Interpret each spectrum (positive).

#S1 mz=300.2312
strong (> 30 %): 300.231 [C20H30NO+ (precursor)]
medium (5–30 %): 124.075 [C7H10NO+] / 98.060 [C5H8NO+] / 67.055 [C5H7+] / 93.070 [C7H9+] / 91.054 [C7H7+] / 79.054 [C6H7+] / 81.070 [C6H9+] / 105.070 [C8H9+] / 95.086 [C7H11+] / 72.045 [C3H6NO+]
weak (≤ 5 %): 107.085 [C8H11+] / 131.085 [C10H11+] / 119.085 [C9H11+] / 145.101 [C11H13+] / 133.101 [C10H13+] / 55.055 [C4H7+] / 86.060 [C4H8NO+] / 69.070 [C5H9+] / 117.070 [C9H9+] / 138.091 [C8H12NO+] / 125.083
Assignment: Ion formula C20H30NO+; adduct and structure open. Estimated probability 0.93. It comes off at 743 s.

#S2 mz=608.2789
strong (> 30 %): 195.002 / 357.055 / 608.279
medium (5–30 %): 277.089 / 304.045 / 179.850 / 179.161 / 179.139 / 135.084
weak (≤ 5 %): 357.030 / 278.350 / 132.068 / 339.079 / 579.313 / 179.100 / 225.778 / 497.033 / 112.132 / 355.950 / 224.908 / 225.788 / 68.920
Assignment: Unassigned. It comes off at 726 s.

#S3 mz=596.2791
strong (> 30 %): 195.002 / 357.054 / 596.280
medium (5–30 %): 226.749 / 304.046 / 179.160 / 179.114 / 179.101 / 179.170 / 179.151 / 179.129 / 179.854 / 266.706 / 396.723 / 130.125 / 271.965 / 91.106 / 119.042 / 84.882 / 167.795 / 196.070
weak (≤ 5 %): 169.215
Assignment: Unknown. It comes off at 726 s.

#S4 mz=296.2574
strong (> 30 %): 296.258 [C18H34NO2+ (precursor)] / 86.060 [C4H8NO+] / 278.247 [C18H32NO+ loss of H2O]
medium (5–30 %): 98.060 [C5H8NO+]
weak (≤ 5 %): 95.085 [C7H11+] / 81.070 [C6H9+] / 69.070 [C5H9+] / 67.055 / 109.101 / 74.063 / 83.086 / 112.075 / 55.055 / 62.060 / 123.117 / 97.101 / 74.065 / 121.101 / 223.013 / 93.070
Assignment: Ion formula C18H34NO2+; adduct and structure open. Estimated probability 0.99. It comes off at 745 s.

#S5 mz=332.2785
strong (> 30 %): 62.060 [C2H8NO+] / 314.268 [C18H36NO3+ loss of H2O]
medium (5–30 %): 296.257 [C18H34NO2+ loss of 2 H2O] / 81.070 [C6H9+] / 179.146 / 95.086 [C7H11+] / 88.039 [C3H6NO2+] / 179.138
weak (≤ 5 %): 179.099 / 304.050 / 135.071 / 179.826 / 227.211 / 169.200 / 217.195 / 226.180 / 179.155 / 75.977 / 93.994 / 288.078 / 155.055 / 63.967
Assignment: Likely formula C18H37NO4 ([M+H]+, ion C18H38NO4+). Estimated probability 0.95. It comes off at 742 s.
Candidates for C18H37NO4 [M+H]+, with the chance of each: O=C(CCCCCCCCC(O)CCCCCCO)NCCO (in silico) (0.06); CCCCCCC(O)C(O)CCCCCCCC(=O)NCCO (in silico) (0.05); none of these (0.89)

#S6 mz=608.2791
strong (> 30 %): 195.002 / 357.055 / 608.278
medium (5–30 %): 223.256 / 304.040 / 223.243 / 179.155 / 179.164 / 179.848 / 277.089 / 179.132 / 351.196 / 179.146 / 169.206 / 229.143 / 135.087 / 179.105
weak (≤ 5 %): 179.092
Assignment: Unknown. It comes off at 728 s.

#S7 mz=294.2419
strong (> 30 %): 62.060 [C2H8NO+] / 294.242 [C18H32NO2+ (precursor)]
medium (5–30 %): 233.190 [C16H25O+ loss of C2H7NO] / 67.055 [C5H7+] / 171.138 [C10H19O2+] / 81.070 [C6H9+] / 121.101 [C9H13+] / 215.179 [C16H23+ loss of C2H9NO2] / 93.070 [C7H9+] / 191.179 [C14H23+] / 79.055 [C6H7+] / 107.085 [C8H11+] / 95.086 [C7H11+] / 225.224 / 149.132 [C11H17+] / 135.116 [C10H15+]
weak (≤ 5 %): 57.070 [C4H9+] / 86.060 [C4H8NO+] / 149.096 [C10H13O+] / 276.232 [C18H30NO+ loss of H2O] / 109.101 [C8H13+] / 179.125
Assignment: Level 3: NAE 16:3 | C18H31NO2 | [M+H]+. It comes off at 742 s.

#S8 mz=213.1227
strong (> 30 %): 167.118 [C9H15N2O+ loss of CH2O2] / 68.050 [C4H6N+] / 72.081 [C4H10N+]
medium (5–30 %): 139.123 [C8H15N2+ loss of C2H2O3] / 213.123 [C10H17N2O3+ (precursor)] / 70.065 [C4H8N+] / 179.151
weak (≤ 5 %): 100.076 [C5H10NO+] / 169.219 / 179.128 / 179.114 / 93.979 / 179.100 / 75.986 / 64.990 / 131.963 / 211.256 / 102.938 / 52.998 / 57.963
Assignment: Likely formula C10H16N2O3 ([M+H]+, ion C10H17N2O3+). Estimated probability 0.97. It comes off at 730 s.
Candidates for C10H16N2O3 [M+H]+, with the chance of each: CC(C)C(NC(=O)C1CCC=N1)C(=O)O (in silico) (0.14); none of these (0.86)

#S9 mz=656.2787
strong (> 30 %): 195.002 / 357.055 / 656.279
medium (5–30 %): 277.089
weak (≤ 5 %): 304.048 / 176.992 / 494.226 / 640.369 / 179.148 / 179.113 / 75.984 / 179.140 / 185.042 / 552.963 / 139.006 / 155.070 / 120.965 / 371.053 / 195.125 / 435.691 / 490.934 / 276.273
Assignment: Unassigned. It comes off at 743 s.

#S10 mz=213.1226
strong (> 30 %): 167.118 [C9H15N2O+ loss of CH2O2] / 68.050 [C4H6N+] / 72.081 [C4H10N+]
medium (5–30 %): 139.123 [C8H15N2+ loss of C2H2O3] / 213.123 [C10H17N2O3+ (precursor)] / 70.065 [C4H8N+] / 100.076 [C5H10NO+]
weak (≤ 5 %): 118.086 / 195.112 / 114.055 / 55.055 / 110.096 / 95.060
Assignment: Likely formula C10H16N2O3 ([M+H]+, ion C10H17N2O3+). Estimated probability 0.98. It comes off at 725 s.
Candidates for C10H16N2O3 [M+H]+, with the chance of each: CC(C)C(NC(=O)C1CCC=N1)C(=O)O (in silico) (0.14); none of these (0.86)

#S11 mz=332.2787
strong (> 30 %): 62.061 [C2H8NO+]
medium (5–30 %): 314.268 [C18H36NO3+ loss of H2O] / 296.258 [C18H34NO2+ loss of 2 H2O] / 95.085 [C7H11+] / 81.070 [C6H9+] / 225.158 / 332.278 [C18H38NO4+ (precursor)] / 179.137 / 179.146 / 109.101 [C8H13+] / 304.053 / 179.064
weak (≤ 5 %): 71.086 [C5H11+] / 123.117 [C9H15+] / 304.036 / 124.987 / 83.086 [C6H11+] / 168.117 / 155.064 / 169.219 / 105.977 / 201.008
Assignment: Likely formula C18H37NO4 ([M+H]+, ion C18H38NO4+). Estimated probability 0.95. It comes off at 731 s.
Candidates for C18H37NO4 [M+H]+, with the chance of each: O=C(CCCCCCCCC(O)CCCCCCO)NCCO (in silico) (0.06); CCCCCCC(O)C(O)CCCCCCCC(=O)NCCO (in silico) (0.05); none of these (0.89)

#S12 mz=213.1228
strong (> 30 %): 167.118 [C9H15N2O+ loss of CH2O2] / 68.050 [C4H6N+] / 72.081 [C4H10N+]
medium (5–30 %): 139.123 [C8H15N2+ loss of C2H2O3] / 70.065 [C4H8N+] / 213.123 [C10H17N2O3+ (precursor)] / 100.076 [C5H10NO+]
weak (≤ 5 %): 179.153 / 118.086 [C5H12NO2+ loss of C5H5NO] / 179.144 / 179.106 / 114.054 / 161.908 / 144.896 / 190.828 / 179.163 / 85.945 / 123.885 / 123.892 / 73.042 / 60.066
Assignment: Likely formula C10H16N2O3 ([M+H]+, ion C10H17N2O3+). Estimated probability 0.97. It comes off at 733 s.
Candidates for C10H16N2O3 [M+H]+, with the chance of each: CC(C)C(NC(=O)C1CCC=N1)C(=O)O (in silico) (0.14); none of these (0.86)

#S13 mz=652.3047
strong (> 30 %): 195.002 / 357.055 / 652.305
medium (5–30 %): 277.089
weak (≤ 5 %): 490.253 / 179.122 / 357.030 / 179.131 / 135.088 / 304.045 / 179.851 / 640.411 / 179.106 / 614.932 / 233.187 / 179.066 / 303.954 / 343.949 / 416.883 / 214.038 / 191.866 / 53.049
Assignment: Not annotated. It comes off at 746 s.

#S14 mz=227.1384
strong (> 30 %): 181.133 [C10H17N2O+ loss of CH2O2] / 68.050 [C4H6N+] / 113.071 [C5H9N2O+]
medium (5–30 %): 86.097 [C5H12N+] / 153.138 [C9H17N2+ loss of C2H2O3] / 227.138 [C11H19N2O3+ (precursor)] / 70.065 [C4H8N+]
weak (≤ 5 %): 69.070 [C5H9+] / 132.102 / 223.097 / 85.076 / 114.091 / 95.060 / 155.082 / 179.146
Assignment: Likely formula C11H18N2O3 ([M+H]+, ion C11H19N2O3+). Class: Carboxylic acids and derivatives. Estimated probability 0.97. It comes off at 724 s.

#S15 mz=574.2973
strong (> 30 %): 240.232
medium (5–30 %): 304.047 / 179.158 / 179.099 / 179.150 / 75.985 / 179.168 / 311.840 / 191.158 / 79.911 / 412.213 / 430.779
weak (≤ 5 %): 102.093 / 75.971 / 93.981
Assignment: Unknown. It comes off at 729 s.

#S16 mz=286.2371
strong (> 30 %): 62.060 [C2H8NO+] / 268.227 [C16H30NO2+ loss of H2O]
medium (5–30 %): 286.237 [C16H32NO3+ (precursor)] / 269.211 [C16H29O3+ loss of NH3] / 71.086 [C5H11+] / 225.763 / 179.139 / 99.080 [C6H11O+] / 135.084 / 179.123
weak (≤ 5 %): 179.148 / 179.158 / 123.870 / 133.101 [C10H13+] / 123.876 / 117.840 / 155.073 / 69.970
Assignment: Likely formula C16H31NO3 ([M+H]+, ion C16H32NO3+). Estimated probability 0.91. It comes off at 731 s.
Candidates for C16H31NO3 [M+H]+, with the chance of each: CCCCCCCC(=O)CCCCCC(=O)NCCO (in silico) (0.10); CCCCC(=O)CCCCCCCCC(=O)NCCO (in silico) (0.06); none of these (0.84)

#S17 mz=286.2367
strong (> 30 %): 62.060 [C2H8NO+]
medium (5–30 %): 286.237 [C16H32NO3+ (precursor)] / 268.226 [C16H30NO2+ loss of H2O] / 81.070 [C6H9+] / 109.101 [C8H13+] / 269.210 [C16H29O3+ loss of NH3] / 95.086 [C7H11+]
weak (≤ 5 %): 123.117 / 97.101 / 83.086 / 179.179 / 189.163 / 67.055 / 207.174 / 223.033 / 85.101 / 113.096 / 69.070 / 223.020 / 179.136 / 57.070 / 179.144
Assignment: Likely formula C16H31NO3 ([M+H]+, ion C16H32NO3+). Class: Organonitrogen compounds. Estimated probability 0.98. It comes off at 745 s.

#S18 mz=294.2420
strong (> 30 %): 62.061 [C2H8NO+] / 294.242 [C18H32NO2+ (precursor)]
medium (5–30 %): 233.189 [C16H25O+ loss of C2H7NO] / 149.132 [C11H17+] / 215.179 [C16H23+ loss of C2H9NO2] / 67.055 [C5H7+] / 81.070 [C6H9+] / 191.179 [C14H23+] / 93.070 [C7H9+] / 121.101 [C9H13+] / 107.085 [C8H11+] / 95.086 [C7H11+] / 149.096 [C10H13O+] / 179.141 / 135.117 [C10H15+] / 276.231 [C18H30NO+ loss of H2O] / 135.080 [C9H11O+]
weak (≤ 5 %): 179.090 / 79.054 [C6H7+] / 179.150 / 131.085 [C10H11+] / 91.054 [C7H7+]
Assignment: Level 3: NAE 16:3 | C18H31NO2 | [M+H]+. It comes off at 739 s.

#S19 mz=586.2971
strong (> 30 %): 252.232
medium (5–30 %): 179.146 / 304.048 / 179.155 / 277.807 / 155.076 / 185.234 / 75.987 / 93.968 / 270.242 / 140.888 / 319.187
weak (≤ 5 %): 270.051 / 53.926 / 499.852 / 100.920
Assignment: Not annotated. It comes off at 724 s.

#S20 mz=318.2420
strong (> 30 %): 62.061 [C2H8NO+] / 318.242 [C20H32NO2+ (precursor)]
medium (5–30 %): 257.189 [C18H25O+ loss of C2H7NO] / 215.179 [C16H23+] / 173.132 [C13H17+] / 229.195 [C17H25+ loss of C3H7NO2] / 159.117 [C12H15+] / 239.179 [C18H23+ loss of C2H9NO2] / 145.101 [C11H13+] / 86.060 [C4H8NO+]
weak (≤ 5 %): 95.086 [C7H11+] / 131.085 [C10H11+] / 117.069 [C9H9+] / 187.112 [C13H15O+] / 119.085 [C9H11+] / 133.101 [C10H13+] / 213.163 / 91.054 / 130.086 / 67.055 / 93.070 / 161.132
Assignment: NAE 18:5, C20H31NO2, [M+H]+; N-acylethanolamine by its class-specific fragments. It comes off at 733 s.

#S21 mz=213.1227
strong (> 30 %): 167.117 [C9H15N2O+ loss of CH2O2] / 68.050 [C4H6N+] / 72.081 [C4H10N+]
medium (5–30 %): 139.123 [C8H15N2+ loss of C2H2O3] / 213.123 [C10H17N2O3+ (precursor)] / 70.065 [C4H8N+] / 100.076 [C5H10NO+]
weak (≤ 5 %): 118.086 [C5H12NO2+ loss of C5H5NO] / 114.055 / 55.055 [C4H7+] / 195.112 [C10H15N2O2+ loss of H2O] / 95.060 / 110.096
Assignment: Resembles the [M+H]+ spectrum of Pyroglutamylvaline (CC(C)C(NC(=O)C1CCC(=O)N1)C(=O)O, m/z 229.1183); the precursor differs by -O. Ion C10H17N2O3+, neutral C10H16N2O3. Suggests one oxygen fewer (a deoxy form). The scaffold is a hypothesis. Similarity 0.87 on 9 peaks. It comes off at 727 s.

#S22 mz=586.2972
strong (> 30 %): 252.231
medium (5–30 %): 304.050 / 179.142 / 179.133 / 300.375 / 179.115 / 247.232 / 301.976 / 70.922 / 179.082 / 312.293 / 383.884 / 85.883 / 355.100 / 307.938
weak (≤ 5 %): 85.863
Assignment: No annotation. It comes off at 729 s.

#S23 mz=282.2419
strong (> 30 %): 62.060 [C2H8NO+]
medium (5–30 %): 282.242 [C17H32NO2+ (precursor)] / 179.149 / 179.141 / 86.060 [C4H8NO+] / 81.070 [C6H9+] / 179.113 / 179.100 / 88.060 / 109.101 [C8H13+] / 240.918 / 95.085 [C7H11+] / 123.917 / 96.002 / 189.951
weak (≤ 5 %): 75.978 / 202.945 / 67.078
Assignment: Fragments are those of a N-acylethanolamine. Mass fits NAE 15:2, C17H31NO2, as [M+H]+. It comes off at 742 s.

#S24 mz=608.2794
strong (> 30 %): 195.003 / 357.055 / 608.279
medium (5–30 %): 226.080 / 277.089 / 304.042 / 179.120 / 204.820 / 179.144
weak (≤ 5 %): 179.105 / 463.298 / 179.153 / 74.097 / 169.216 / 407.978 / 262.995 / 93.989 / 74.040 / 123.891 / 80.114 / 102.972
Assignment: No annotation. It comes off at 733 s.

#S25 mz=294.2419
strong (> 30 %): 62.060 [C2H8NO+]
medium (5–30 %): 294.242 [C18H32NO2+ (precursor)] / 233.190 [C16H25O+ loss of C2H7NO] / 149.132 [C11H17+] / 215.179 [C16H23+ loss of C2H9NO2] / 135.117 [C10H15+] / 81.070 [C6H9+] / 93.070 [C7H9+] / 95.085 [C7H11+] / 171.137 [C10H19O2+] / 121.101 [C9H13+]
weak (≤ 5 %): 67.055 [C5H7+] / 107.085 [C8H11+] / 225.745 / 57.070 / 86.060 / 109.101 / 144.102 / 179.144 / 79.054 / 276.231 / 85.065
Assignment: Fragments are those of a N-acylethanolamine. Mass fits NAE 16:3, C18H31NO2, as [M+H]+. It comes off at 744 s.

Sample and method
Method: positive ionization, MS/MS, C18 HPLC-HRMS
Run type: pooled QC
Dataset: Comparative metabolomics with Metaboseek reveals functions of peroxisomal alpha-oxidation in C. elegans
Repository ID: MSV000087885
